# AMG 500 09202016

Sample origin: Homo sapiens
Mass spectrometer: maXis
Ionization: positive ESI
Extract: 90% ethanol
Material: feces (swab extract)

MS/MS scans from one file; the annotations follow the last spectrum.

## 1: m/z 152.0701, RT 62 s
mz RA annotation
74.9767 0.07
78.0348 0.10
79.0535 0.11 C6H7+
92.0561 0.15
124.0398 1.00 C6H6NO2+
133.9254 0.03
140.0374 0.07
152.0695 0.27 C8H10NO2+ (precursor)
## 2: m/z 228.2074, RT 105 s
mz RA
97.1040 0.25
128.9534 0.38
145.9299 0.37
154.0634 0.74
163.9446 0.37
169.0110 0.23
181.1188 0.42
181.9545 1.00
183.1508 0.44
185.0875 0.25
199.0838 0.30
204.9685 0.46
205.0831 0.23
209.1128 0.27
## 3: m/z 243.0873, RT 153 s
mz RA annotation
116.0513 0.01
118.0656 0.02 C8H8N+
130.0660 0.03
145.0760 0.04 C9H9N2+
157.0635 0.01
170.0717 0.05 C10H8N3+
172.0866 0.14 C10H10N3+
173.0930 0.01
197.0814 0.01 C11H9N4+
198.0652 0.09 C11H8N3O+
200.0791 0.02
216.0769 0.12 C11H10N3O2+
217.0798 0.01
243.0870 1.00 C12H11N4O2+ (precursor)
## 4: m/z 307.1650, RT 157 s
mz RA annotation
108.0447 0.16 C6H6NO+
122.0594 0.69 C7H8NO+
136.0761 0.12 C8H10NO+
138.0935 0.37
140.1065 0.11 C8H14NO+
150.0544 0.31 C8H8NO2+
160.0752 0.14 C10H10NO+
164.0690 0.20
230.1137 0.24
244.1327 0.18 C15H18NO2+
272.1293 0.21
289.1553 1.00 C16H21N2O3+
290.1385 0.21 C16H20NO4+
307.1620 0.34
## 5: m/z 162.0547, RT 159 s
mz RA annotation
91.0565 0.14
116.0488 0.23 C8H6N+
117.0536 0.12
118.0650 0.88 C8H8N+
119.0501 0.07
134.0618 0.12
136.0623 0.09
138.1208 0.04
144.0422 0.21
145.0536 0.10
148.0632 0.09
150.0791 0.16
162.0545 1.00 C9H8NO2+ (precursor)
## 6: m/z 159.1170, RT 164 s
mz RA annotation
91.0511 0.02
115.0549 0.05 C9H7+
116.0611 0.04
117.0701 0.38 C9H9+
118.0746 0.05
120.0863 0.02
128.0616 0.04
128.9503 0.02
129.0687 0.08 C10H9+
130.0719 0.02
131.0845 0.13 C10H11+
135.9468 0.03
144.0927 0.04 C11H12+•
159.1168 1.00 C12H15+ (precursor)
## 7: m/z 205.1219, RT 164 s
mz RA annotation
91.0538 0.08 C7H7+ benzyl/tropylium
105.0710 0.03
107.0488 0.18 C7H7O+
115.0554 0.06
117.0689 0.24 C9H9+
119.0849 0.08 C9H11+
131.0839 0.04
147.0817 0.04
159.1166 0.82 C12H15+
160.1205 0.06
163.0746 1.00 C10H11O2+
164.0762 0.04
177.0896 0.11
205.1225 0.60 C13H17O2+ (precursor)
## 8: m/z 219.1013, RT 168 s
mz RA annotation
115.0559 0.04
117.0683 0.12
128.0620 0.04 C10H8+•
129.0662 0.03
145.1011 0.18 C11H13+
146.0712 0.03
153.0685 0.05
154.0779 0.03 C12H10+•
155.0856 0.21 C12H11+
163.0747 0.14 C10H11O2+
173.0959 0.29 C12H13O+
174.1006 0.03
191.1064 0.17 C12H15O2+
219.1011 1.00 C13H15O3+ (precursor)

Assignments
1 (152.0701): C8H10NO2+; most likely C8H9NO2 as [M+H]+. No structure assigned. Estimated probability 0.91.
Structure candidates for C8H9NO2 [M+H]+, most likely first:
  ethyl 3-cyano-2-methylidenebut-3-enoate, C=C(C#N)C(=C)C(=O)OCC 0.08
  ethyl pyridine-4-carboxylate, CCOC(=O)c1ccncc1 0.05
  none of these 0.87
2 (228.2074): Unassigned.
3 (243.0873): Level 2: lumichrome | C12H10N4O2 | [M+H]+ | Cc1cc2nc3[nH]c(=O)[nH]c(=O)c3nc2cc1C. (Organoheterocyclic compounds / Pteridines and derivatives)
4 (307.1650): Ion formula C16H23N2O4+; adduct and structure open.
5 (162.0547): Ion formula C9H8NO2+; adduct and structure open. Possibly formed in the source.
6 (159.1170): Ion formula C12H15+; adduct and structure open. Possibly formed in the source.
7 (205.1219): C13H18O3, seen as [M+H-H2O]+; assigned to 2-Hydroxyibuprofen, CC(C(=O)O)c1ccc(CC(C)(C)O)cc1. Likely class: Phenylpropanoic acids. Estimated probability 0.93.
Structure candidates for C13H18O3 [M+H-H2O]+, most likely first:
  2-Hydroxyibuprofen, CC(C(=O)O)c1ccc(CC(C)(C)O)cc1 0.93
  1-Hydroxyibuprofen, CC(C(=O)O)c1ccc(C(O)C(C)C)cc1 0.03
  none of these 0.04
8 (219.1013): Ion formula C13H15O3+; adduct and structure open. Estimated probability 1.00.
